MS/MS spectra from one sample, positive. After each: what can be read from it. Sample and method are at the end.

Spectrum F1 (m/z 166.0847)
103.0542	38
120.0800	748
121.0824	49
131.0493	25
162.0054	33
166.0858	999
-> Composition C9H12NO2+; not identified further. (p = 1.00). Retention 53 s.
Peak assignments: 103.0542: C8H7+; 120.0800: C8H10N+; 166.0858: precursor

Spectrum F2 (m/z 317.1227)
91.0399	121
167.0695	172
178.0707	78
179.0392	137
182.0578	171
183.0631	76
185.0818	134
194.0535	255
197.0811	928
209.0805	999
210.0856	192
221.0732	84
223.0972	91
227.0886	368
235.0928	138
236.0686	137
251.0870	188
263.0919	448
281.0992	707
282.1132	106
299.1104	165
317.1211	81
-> Likely formula C14H20O8 ([M+H]+, ion C14H21O8+). (p = 0.96). Retention 149 s.
Peak assignments: 91.0399: C3H7O3+; 167.0695: C9H11O3+; 182.0578: C9H10O4+•; 185.0818: C9H13O4+; 197.0811: C10H13O4+; 209.0805: C11H13O4+; 223.0972: C12H15O4+; 236.0686: C12H12O5+•; 263.0919: C14H15O5+; 299.1104: C14H19O7+; 317.1211: precursor

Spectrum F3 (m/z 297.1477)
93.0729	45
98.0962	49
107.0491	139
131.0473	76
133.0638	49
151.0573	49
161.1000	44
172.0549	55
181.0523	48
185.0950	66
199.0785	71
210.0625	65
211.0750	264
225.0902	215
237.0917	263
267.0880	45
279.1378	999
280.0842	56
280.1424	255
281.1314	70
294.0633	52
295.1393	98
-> Likely formula C19H20O3 ([M+H]+, ion C19H21O3+). (p = 0.90). Retention 176 s.
Candidates for C19H20O3 [M+H]+, with the chance of each: Acerogenin L, O=C1CCCCc2ccc(cc2)Oc2cc(ccc2O)CC1: 0.11; Oc1ccc2cc1Oc1ccc(cc1)CCC(O)CCC=C2 (in silico): 0.05; none of these: 0.84
Peak assignments: 107.0491: C7H7O+; 133.0638: C9H9O+; 185.0950: C13H13O+; 211.0750: C14H11O2+; 225.0902: C15H13O2+; 237.0917: C16H13O2+; 279.1378: C19H19O2+

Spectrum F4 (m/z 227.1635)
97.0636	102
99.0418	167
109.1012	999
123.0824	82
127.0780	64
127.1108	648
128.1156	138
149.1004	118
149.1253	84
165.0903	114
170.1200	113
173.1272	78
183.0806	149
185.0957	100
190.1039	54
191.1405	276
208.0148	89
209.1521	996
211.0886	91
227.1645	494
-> Likely formula C13H22O3 ([M+H]+, ion C13H23O3+). (p = 0.91). Retention 185 s.
Peak assignments: 97.0636: C6H9O+; 109.1012: C8H13+; 127.1108: C8H15O+; 165.0903: C10H13O2+; 209.1521: C13H21O2+; 227.1645: precursor

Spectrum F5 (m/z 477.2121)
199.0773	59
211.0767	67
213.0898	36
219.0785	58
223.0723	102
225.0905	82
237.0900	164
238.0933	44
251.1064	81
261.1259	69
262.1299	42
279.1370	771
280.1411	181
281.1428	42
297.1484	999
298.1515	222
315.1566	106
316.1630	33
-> Likely formula C25H32O9 ([M+H]+, ion C25H33O9+). (p = 0.97). Retention 208 s.
Peak assignments: 211.0767: C14H11O2+; 225.0905: C15H13O2+; 237.0900: C16H13O2+; 251.1064: C17H15O2+; 261.1259: C19H17O+; 279.1370: C19H19O2+; 297.1484: C19H21O3+; 315.1566: C19H23O4+

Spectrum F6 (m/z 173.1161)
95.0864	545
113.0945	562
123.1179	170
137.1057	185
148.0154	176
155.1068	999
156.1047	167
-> Likely formula C9H16O3 ([M+H]+, ion C9H17O3+). (p = 0.92). Retention 222 s.
Peak assignments: 95.0864: C7H11+; 155.1068: C9H15O2+

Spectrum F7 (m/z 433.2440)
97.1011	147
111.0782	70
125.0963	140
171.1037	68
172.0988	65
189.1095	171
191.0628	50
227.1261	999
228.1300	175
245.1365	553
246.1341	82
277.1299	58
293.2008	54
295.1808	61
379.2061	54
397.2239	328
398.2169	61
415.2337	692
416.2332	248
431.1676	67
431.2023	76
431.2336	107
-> Tentative composition C21H37O9+. Retention 267 s.
Peak assignments: 97.1011: C7H13+; 125.0963: C8H13O+; 227.1261: C12H19O4+; 245.1365: C12H21O5+; 277.1299: C12H21O7+; 397.2239: C21H33O7+; 415.2337: C21H35O8+

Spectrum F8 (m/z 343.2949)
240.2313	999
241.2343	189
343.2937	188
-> Composition C19H39N2O3+; not identified further. (p = 1.00). Retention 284 s.
Peak assignments: 240.2313: C15H30NO+; 343.2937: precursor

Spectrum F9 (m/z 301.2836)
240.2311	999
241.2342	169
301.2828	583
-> Likely formula C17H36N2O2 ([M+H]+, ion C17H37N2O2+). (p = 0.97). Retention 287 s.
Candidates for C17H36N2O2 [M+H]+, with the chance of each: lauramidopropyl dimethylamine oxide, CCCCCCCCCCCC(=O)NCCC[N+](C)(C)[O-]: 0.50; none of these: 0.50
Peak assignments: 240.2311: C15H30NO+; 301.2828: precursor

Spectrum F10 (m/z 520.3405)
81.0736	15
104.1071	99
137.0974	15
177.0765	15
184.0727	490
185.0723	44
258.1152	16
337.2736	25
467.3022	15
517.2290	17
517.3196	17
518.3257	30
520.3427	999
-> [M+H]+ of LPC 18:2, C26H50NO7P (rule-based lipid annotation). Retention 344 s.
Peak assignments: 104.1071: C5H14NO+; 184.0727: C5H15NO4P+; 337.2736: C21H37O3+; 520.3427: precursor

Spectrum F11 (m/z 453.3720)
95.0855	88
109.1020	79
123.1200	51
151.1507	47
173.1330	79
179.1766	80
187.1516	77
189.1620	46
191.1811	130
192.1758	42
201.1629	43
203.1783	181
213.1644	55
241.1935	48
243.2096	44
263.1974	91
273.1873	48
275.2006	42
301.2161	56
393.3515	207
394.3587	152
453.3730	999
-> Composition C31H49O2+; not identified further. (p = 0.94). Retention 526 s.
Peak assignments: 95.0855: C7H11+; 109.1020: C8H13+; 173.1330: C13H17+; 201.1629: C15H21+; 203.1783: C15H23+; 213.1644: C16H21+; 241.1935: C18H25+; 243.2096: C18H27+; 275.2006: C18H27O2+; 301.2161: C20H29O2+; 393.3515: C29H45+; 394.3587: C29H46+•; 453.3730: precursor

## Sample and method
Source: Homo sapiens
Acquired on: maXis
Preparation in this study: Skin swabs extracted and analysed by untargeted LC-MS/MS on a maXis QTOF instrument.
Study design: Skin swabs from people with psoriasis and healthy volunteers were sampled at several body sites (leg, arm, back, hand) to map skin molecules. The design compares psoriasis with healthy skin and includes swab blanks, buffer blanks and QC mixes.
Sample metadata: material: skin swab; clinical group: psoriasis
Data set: Skin psoriasis molecular cartography study - full data - Subject 1-22
Keywords: Skin, Psoriasis
